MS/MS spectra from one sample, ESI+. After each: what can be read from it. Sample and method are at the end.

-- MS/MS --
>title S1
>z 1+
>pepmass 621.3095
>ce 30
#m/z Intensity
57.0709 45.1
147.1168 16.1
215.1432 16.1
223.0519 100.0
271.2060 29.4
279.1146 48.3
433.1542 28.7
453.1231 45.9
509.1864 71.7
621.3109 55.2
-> Likely formula C33H50O7P2 ([M+H]+, ion C33H51O7P2+). Confidence 0.93. Observed at 144 s.
Structure candidates for C33H50O7P2 [M+H]+, most likely first: CC(C)(C)c1ccc(OP2OCC3(CO2)COP(=O)(Oc2ccc(C(C)(C)C)cc2C(C)(C)C)OC3)c(C(C)(C)C)c1: 30% | CC(C)(C)c1ccc(OP2(=O)OCC3(CO2)COP(=O)(c2ccc(C(C)(C)C)cc2C(C)(C)C)OC3)c(C(C)(C)C)c1 (in silico): 4% | none of these: 66%
Peaks: 621.3109 C33H51O7P2+ (precursor) | 509.1864 C25H35O7P2+ loss of C8H16 | 453.1231 C21H27O7P2+ loss of C12H24 | 433.1542 C19H31O7P2+ loss of C14H20 | 271.2060 C19H27O+ | 223.0519 C11H12O3P+ | 215.1432 C15H19O+ | 147.1168 C11H15+ | 57.0709 C4H9+

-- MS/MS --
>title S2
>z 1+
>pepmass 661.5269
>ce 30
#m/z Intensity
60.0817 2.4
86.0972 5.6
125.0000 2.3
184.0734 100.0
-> Level 3: SM 31:1;O2 | C36H73N2O6P | [M+H]+. Observed at 145 s.
Peaks: 184.0734 C5H15NO4P+ | 86.0972 C5H12N+

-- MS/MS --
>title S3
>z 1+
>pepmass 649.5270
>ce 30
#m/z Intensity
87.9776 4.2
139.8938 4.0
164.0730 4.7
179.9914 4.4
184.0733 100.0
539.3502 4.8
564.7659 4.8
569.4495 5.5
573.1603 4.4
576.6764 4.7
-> [M+H]+ of SM 30:0;O2, C35H73N2O6P (rule-based lipid annotation). Observed at 145 s.
Peaks: 569.4495 C32H62N2O4P+ loss of C3H12O2 | 184.0733 C5H15NO4P+

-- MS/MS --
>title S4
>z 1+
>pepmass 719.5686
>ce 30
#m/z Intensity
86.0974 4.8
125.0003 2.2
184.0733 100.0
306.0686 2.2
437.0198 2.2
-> Likely formula C39H79N2O7P ([M+H]+, ion C39H80N2O7P+). Confidence 0.90. Observed at 146 s.
Peaks: 184.0733 C5H15NO4P+ | 86.0974 C5H12N+

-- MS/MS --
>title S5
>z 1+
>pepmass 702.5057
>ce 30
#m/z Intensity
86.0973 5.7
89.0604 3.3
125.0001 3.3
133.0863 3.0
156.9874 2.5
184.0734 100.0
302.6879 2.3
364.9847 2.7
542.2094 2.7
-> PC 30:2, C38H72NO8P, [M+H]+; phosphatidylcholine by its class-specific fragments. Observed at 146 s.
Peaks: 184.0734 C5H15NO4P+ | 86.0973 C5H12N+

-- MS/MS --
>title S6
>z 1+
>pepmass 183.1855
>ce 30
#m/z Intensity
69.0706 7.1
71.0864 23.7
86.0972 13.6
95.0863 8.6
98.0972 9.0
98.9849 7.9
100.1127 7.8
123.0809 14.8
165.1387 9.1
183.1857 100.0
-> The ion is C11H23N2+. Confidence 0.95. Observed at 146 s.
Structure candidates for C11H22N2 [M+H]+, most likely first: N,N'-dipentylmethanediimine, CCCCCN=C=NCCCCC: 10% | none of these: 90%
Peaks: 183.1857 C11H23N2+ (precursor) | 100.1127 C6H14N+ loss of C5H9N | 98.0972 C6H12N+ loss of C5H11N | 95.0863 C7H11+ loss of C4H12N2 | 86.0972 C5H12N+ loss of C6H11N | 71.0864 C5H11+ loss of C6H12N2 | 69.0706 C5H9+ loss of C6H14N2

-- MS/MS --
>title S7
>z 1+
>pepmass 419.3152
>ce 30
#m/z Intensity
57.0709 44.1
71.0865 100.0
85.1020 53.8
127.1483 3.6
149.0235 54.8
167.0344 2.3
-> Formula C26H42O4 ([M+H]+), rings plus double bonds: 6. No structure assigned. Observed at 147 s.
Peaks: 149.0235 C8H5O3+ | 85.1020 C6H13+ | 71.0865 C5H11+ | 57.0709 C4H9+

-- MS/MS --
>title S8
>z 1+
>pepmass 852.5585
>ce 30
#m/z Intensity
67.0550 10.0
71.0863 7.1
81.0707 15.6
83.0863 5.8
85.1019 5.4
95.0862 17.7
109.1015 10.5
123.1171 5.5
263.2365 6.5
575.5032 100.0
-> [M+NH4]+ of PI 34:2, C43H79O13P (rule-based lipid annotation). Observed at 147 s.
Peaks: 575.5032 C37H67O4+ | 123.1171 C9H15+ | 109.1015 C8H13+ | 95.0862 C7H11+ | 85.1019 C6H13+ | 83.0863 C6H11+ | 81.0707 C6H9+ | 71.0863 C5H11+ | 67.0550 C5H7+

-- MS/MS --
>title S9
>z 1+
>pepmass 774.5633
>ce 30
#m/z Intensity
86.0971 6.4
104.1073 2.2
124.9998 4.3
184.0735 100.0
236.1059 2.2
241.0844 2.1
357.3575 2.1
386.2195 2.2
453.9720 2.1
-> The ion is C42H81NO9P+. Confidence 0.95. Observed at 148 s.
Peaks: 184.0735 C5H15NO4P+ | 124.9998 C2H6O4P+ | 86.0971 C5H12N+

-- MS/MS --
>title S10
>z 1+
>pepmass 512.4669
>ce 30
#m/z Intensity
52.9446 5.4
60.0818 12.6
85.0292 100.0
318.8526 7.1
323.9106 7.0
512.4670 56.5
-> The ion is C31H62NO4+. Confidence 0.92. Observed at 148 s.
Peaks: 512.4670 C31H62NO4+ (precursor) | 85.0292 C4H5O2+ | 60.0818 C3H10N+

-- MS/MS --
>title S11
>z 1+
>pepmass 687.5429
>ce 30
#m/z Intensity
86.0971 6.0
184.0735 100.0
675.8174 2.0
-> Lipid: SM 33:2;O2 (C38H75N2O6P, [M+H]+). Observed at 149 s.
Peaks: 184.0735 C5H15NO4P+ | 86.0971 C5H12N+

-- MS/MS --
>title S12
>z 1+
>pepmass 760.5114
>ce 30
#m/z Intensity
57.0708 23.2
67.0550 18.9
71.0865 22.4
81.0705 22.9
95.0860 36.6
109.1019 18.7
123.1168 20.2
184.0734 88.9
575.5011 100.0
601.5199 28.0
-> Likely formula C40H74NO10P ([M+H]+, ion C40H75NO10P+). Likely class: Glycerophospholipids. Confidence 1.00. Observed at 149 s.
Peaks: 601.5199 C39H69O4+ loss of CH6NO6P | 184.0734 C5H15NO4P+ | 123.1168 C9H15+ | 109.1019 C8H13+ | 95.0860 C7H11+ | 81.0705 C6H9+ | 71.0865 C5H11+ | 67.0550 C5H7+ | 57.0708 C4H9+

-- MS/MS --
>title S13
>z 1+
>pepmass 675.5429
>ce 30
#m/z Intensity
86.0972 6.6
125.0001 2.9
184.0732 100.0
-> [M+H]+ of SM 32:1;O2, C37H75N2O6P (rule-based lipid annotation). Observed at 150 s.
Peaks: 184.0732 C5H15NO4P+ | 86.0972 C5H12N+

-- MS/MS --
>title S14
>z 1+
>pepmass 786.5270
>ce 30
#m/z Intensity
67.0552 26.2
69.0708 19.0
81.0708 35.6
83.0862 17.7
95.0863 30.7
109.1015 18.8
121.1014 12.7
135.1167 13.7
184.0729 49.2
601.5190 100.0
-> Level 3: PS 36:3 | C42H76NO10P | [M+H]+. Observed at 150 s.
Peaks: 601.5190 C39H69O4+ loss of C3H8NO6P | 135.1167 C10H15+ | 121.1014 C9H13+ | 109.1015 C8H13+ | 95.0863 C7H11+ | 83.0862 C6H11+ | 81.0708 C6H9+ | 69.0708 C5H9+ | 67.0552 C5H7+

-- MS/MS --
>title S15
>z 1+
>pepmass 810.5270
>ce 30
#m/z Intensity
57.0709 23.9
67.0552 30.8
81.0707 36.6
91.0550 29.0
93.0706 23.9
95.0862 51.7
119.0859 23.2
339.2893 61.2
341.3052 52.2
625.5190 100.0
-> Lipid: PS 38:5 (C44H76NO10P, [M+H]+). Only the total of carbons and double bonds is known. Observed at 151 s.
Peaks: 341.3052 C21H41O3+ | 339.2893 C21H39O3+ | 119.0859 C9H11+ | 95.0862 C7H11+ | 93.0706 C7H9+ | 91.0550 C7H7+ | 81.0707 C6H9+ | 67.0552 C5H7+ | 57.0709 C4H9+

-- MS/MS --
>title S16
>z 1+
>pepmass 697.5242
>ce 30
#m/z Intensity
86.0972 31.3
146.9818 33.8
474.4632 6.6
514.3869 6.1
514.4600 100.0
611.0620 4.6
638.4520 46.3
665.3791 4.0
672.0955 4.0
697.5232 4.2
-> Lipid SM 32:1;O2 (C37H75N2O6P, [M+Na]+); chains and positions are not fixed. Confidence 0.96. Observed at 151 s.
Peaks: 697.5232 C37H75N2NaO6P+ (precursor) | 638.4520 C34H66NNaO6P+ loss of C3H9N | 514.4600 C32H61NNaO2+ loss of C5H14NO4P | 86.0972 C5H12N+

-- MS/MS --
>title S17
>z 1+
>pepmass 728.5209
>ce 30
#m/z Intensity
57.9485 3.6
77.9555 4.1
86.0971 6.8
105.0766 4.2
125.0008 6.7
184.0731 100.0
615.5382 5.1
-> Fragments are those of a phosphatidylcholine. Mass fits PC 32:3, C40H74NO8P, as [M+H]+. Observed at 151 s.
Peaks: 184.0731 C9H12O4+• | 125.0008 C2H6O4P+ | 86.0971 C5H12N+

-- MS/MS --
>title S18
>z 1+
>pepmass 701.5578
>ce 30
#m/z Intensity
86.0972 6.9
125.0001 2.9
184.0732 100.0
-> Lipid: SM 34:2;O2 (C39H77N2O6P, [M+H]+). Observed at 152 s.
Peaks: 184.0732 C5H15NO4P+ | 86.0972 C5H12N+

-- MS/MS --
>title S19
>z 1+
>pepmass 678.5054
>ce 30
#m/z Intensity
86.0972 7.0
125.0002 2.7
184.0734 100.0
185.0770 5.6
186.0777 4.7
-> Level 3: PC 28:0 | C36H72NO8P | [M+H]+. Observed at 152 s.
Peaks: 184.0734 C5H15NO4P+ | 86.0972 C5H12N+

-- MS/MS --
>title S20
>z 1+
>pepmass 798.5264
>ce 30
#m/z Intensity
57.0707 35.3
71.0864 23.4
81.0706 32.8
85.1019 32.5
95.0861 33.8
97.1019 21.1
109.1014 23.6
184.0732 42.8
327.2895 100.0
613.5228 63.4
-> [M+H]+ of PS 37:4, C43H76NO10P (rule-based lipid annotation). Observed at 153 s.
Peaks: 613.5228 C40H69O4+ loss of C3H8NO6P | 327.2895 C20H39O3+ | 109.1014 C8H13+ | 97.1019 C7H13+ | 95.0861 C7H11+ | 85.1019 C6H13+ | 81.0706 C6H9+ | 71.0864 C5H11+ | 57.0707 C4H9+

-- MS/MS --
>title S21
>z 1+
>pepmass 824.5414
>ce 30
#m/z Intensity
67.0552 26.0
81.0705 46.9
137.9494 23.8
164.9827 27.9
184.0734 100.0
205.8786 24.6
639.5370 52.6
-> Lipid: PS 39:5 (C45H78NO10P, [M+H]+). Only the total of carbons and double bonds is known. Observed at 153 s.
Peaks: 81.0705 C6H9+ | 67.0552 C5H7+

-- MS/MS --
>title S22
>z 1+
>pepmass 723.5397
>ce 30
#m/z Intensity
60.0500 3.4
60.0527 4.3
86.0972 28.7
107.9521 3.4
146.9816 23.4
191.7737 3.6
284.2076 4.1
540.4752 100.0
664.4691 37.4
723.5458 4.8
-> Lipid SM 34:2;O2 (C39H77N2O6P, [M+Na]+); chains and positions are not fixed. Confidence 0.99. Observed at 153 s.
Peaks: 723.5458 C39H77N2NaO6P+ (precursor) | 664.4691 C36H68NNaO6P+ loss of C3H9N | 540.4752 C34H63NNaO2+ loss of C5H14NO4P | 86.0972 C5H12N+

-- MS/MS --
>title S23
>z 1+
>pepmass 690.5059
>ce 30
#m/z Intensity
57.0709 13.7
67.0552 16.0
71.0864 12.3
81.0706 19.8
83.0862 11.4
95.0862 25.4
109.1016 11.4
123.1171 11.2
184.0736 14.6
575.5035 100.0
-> The ion is C37H73NO8P+. Confidence 1.00. Observed at 154 s.
Peaks: 184.0736 C5H15NO4P+ | 123.1171 C9H15+ | 109.1016 C8H13+ | 95.0862 C7H11+ | 83.0862 C6H11+ | 81.0706 C6H9+ | 71.0864 C5H11+ | 67.0552 C5H7+ | 57.0709 C4H9+

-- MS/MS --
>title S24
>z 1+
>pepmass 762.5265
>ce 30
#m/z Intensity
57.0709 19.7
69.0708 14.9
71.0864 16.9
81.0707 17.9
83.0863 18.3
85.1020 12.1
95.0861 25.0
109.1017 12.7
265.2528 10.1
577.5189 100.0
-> Level 3: PS 34:1 | C40H76NO10P | [M+H]+. Observed at 154 s.
Peaks: 577.5189 C37H69O4+ loss of C3H8NO6P | 265.2528 C18H33O+ | 109.1017 C8H13+ | 95.0861 C7H11+ | 85.1020 C6H13+ | 83.0863 C6H11+ | 81.0707 C6H9+ | 71.0864 C5H11+ | 69.0708 C5H9+ | 57.0709 C4H9+

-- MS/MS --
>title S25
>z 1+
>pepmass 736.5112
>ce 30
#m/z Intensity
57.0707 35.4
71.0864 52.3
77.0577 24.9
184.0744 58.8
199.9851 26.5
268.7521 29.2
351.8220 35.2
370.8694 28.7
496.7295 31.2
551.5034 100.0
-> Lipid: PS 32:0 (C38H74NO10P, [M+H]+). Observed at 154 s.
Peaks: 551.5034 C35H67O4+ loss of C3H8NO6P | 71.0864 C5H11+ | 57.0707 C4H9+

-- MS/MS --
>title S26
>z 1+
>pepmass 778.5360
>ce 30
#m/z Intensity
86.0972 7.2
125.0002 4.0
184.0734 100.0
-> Likely formula C44H76NO8P ([M+H]+, ion C44H77NO8P+). Confidence 0.97. Observed at 154 s.
Peaks: 184.0734 C5H15NO4P+ | 86.0972 C5H12N+

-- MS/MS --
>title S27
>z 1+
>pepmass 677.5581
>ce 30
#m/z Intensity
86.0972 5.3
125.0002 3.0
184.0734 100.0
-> Lipid: SM 32:0;O2 (C37H77N2O6P, [M+H]+). Only the total of carbons and double bonds is known. Observed at 155 s.
Peaks: 184.0734 C5H15NO4P+ | 86.0972 C5H12N+

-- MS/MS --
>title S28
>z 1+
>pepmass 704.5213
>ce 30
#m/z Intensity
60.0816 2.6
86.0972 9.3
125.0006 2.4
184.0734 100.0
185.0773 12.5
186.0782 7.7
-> Level 3: PC 30:1 | C38H74NO8P | [M+H]+. Sum composition; the individual chains are not resolved. Observed at 155 s.
Peaks: 184.0734 C5H15NO4P+ | 86.0972 C5H12N+

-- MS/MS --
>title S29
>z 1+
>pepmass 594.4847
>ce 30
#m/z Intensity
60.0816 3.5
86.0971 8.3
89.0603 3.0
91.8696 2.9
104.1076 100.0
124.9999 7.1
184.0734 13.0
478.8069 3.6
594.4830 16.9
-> Likely formula C32H68NO6P ([M+H]+, ion C32H69NO6P+). Confidence 0.93. Observed at 155 s.
Peaks: 594.4830 C32H69NO6P+ (precursor) | 184.0734 C5H15NO4P+ | 124.9999 C2H6O4P+ | 104.1076 C5H14NO+ | 86.0971 C5H12N+

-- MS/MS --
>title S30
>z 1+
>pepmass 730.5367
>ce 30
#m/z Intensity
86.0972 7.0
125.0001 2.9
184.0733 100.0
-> The ion is C40H77NO8P+. Likely class: Glycerophospholipids. Confidence 1.00. Observed at 156 s.
Peaks: 184.0733 C5H15NO4P+ | 86.0972 C5H12N+

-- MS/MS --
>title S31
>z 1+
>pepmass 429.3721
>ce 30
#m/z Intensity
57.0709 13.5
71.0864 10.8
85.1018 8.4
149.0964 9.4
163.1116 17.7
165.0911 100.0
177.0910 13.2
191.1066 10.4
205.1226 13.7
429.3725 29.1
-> The ion is C29H49O2+. Confidence 0.99. Observed at 156 s.
Peaks: 429.3725 C29H49O2+ (precursor) | 205.1226 C13H17O2+ | 191.1066 C12H15O2+ | 177.0910 C11H13O2+ | 165.0911 C10H13O2+ | 163.1116 C11H15O+ | 149.0964 C10H13O+ | 85.1018 C6H13+ | 71.0864 C5H11+ | 57.0709 C4H9+

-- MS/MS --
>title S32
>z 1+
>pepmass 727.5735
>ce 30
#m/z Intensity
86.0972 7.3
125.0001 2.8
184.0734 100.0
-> Lipid: SM 36:3;O2 (C41H79N2O6P, [M+H]+). Observed at 156 s.
Peaks: 184.0734 C5H15NO4P+ | 86.0972 C5H12N+

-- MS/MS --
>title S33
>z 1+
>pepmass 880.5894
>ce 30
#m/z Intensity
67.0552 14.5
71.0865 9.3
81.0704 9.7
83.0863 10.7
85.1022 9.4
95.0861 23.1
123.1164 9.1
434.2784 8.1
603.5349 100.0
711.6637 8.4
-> Lipid: PI 36:2 (C45H83O13P, [M+NH4]+). Observed at 157 s.
Peaks: 603.5349 C39H71O4+ | 434.2784 C21H40NO8+ | 123.1164 C9H15+ | 95.0861 C7H11+ | 85.1022 C6H13+ | 83.0863 C6H11+ | 81.0704 C6H9+ | 71.0865 C5H11+ | 67.0552 C5H7+

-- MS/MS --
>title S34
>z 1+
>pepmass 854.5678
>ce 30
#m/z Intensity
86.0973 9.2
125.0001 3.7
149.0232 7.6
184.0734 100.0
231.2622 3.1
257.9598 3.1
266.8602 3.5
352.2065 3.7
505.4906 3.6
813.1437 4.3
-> PC 42:10, C50H80NO8P, [M+H]+; phosphatidylcholine by its class-specific fragments. Observed at 158 s.
Peaks: 184.0734 C5H15NO4P+ | 149.0232 C8H5O3+ | 86.0973 C5H12N+

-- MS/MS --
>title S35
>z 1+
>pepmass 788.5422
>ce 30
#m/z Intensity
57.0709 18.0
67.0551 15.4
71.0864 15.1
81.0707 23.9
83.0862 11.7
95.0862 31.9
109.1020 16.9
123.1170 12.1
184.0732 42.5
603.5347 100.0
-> [M+H]+ of PS 36:2, C42H78NO10P (rule-based lipid annotation). Observed at 158 s.
Peaks: 603.5347 C39H71O4+ loss of C3H8NO6P | 123.1170 C9H15+ | 109.1020 C8H13+ | 95.0862 C7H11+ | 83.0862 C6H11+ | 81.0707 C6H9+ | 71.0864 C5H11+ | 67.0551 C5H7+ | 57.0709 C4H9+

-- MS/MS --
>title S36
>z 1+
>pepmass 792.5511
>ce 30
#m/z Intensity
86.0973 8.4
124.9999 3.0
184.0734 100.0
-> The ion is C45H79NO8P+. Confidence 0.99. Observed at 159 s.
Peaks: 184.0734 C5H15NO4P+ | 86.0973 C5H12N+

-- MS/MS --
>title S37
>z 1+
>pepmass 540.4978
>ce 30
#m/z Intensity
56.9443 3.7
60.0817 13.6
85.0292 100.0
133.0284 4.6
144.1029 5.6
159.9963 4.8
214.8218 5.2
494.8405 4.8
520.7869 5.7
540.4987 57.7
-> The ion is C33H66NO4+. Likely class: Fatty Acyls. Confidence 1.00. Observed at 159 s.
Peaks: 540.4987 C33H66NO4+ (precursor) | 144.1029 C7H14NO2+ | 85.0292 C4H5O2+ | 60.0817 C3H10N+

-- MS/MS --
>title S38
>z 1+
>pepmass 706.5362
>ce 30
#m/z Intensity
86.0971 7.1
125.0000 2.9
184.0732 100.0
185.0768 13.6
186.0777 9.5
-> Fragments are those of a phosphatidylcholine. Mass fits PC 30:0, C38H76NO8P, as [M+H]+. Observed at 161 s.
Peaks: 186.0777 C8H12NO4+ | 184.0732 C9H12O4+• | 86.0971 C5H12N+

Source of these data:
Organism: Homo sapiens
Instrument: Thermo Q Exactive Orbitrap
Extract: methanol
Method: reversed-phase C18, positive mode
Clinical group: MSUD after liver transplant
Material: whole blood
Sample: sample source: Whole blood; chromatography: Reversed phase; Phenomenex Kinetex C18 (30 x 2.1mm,1.7um)
Project: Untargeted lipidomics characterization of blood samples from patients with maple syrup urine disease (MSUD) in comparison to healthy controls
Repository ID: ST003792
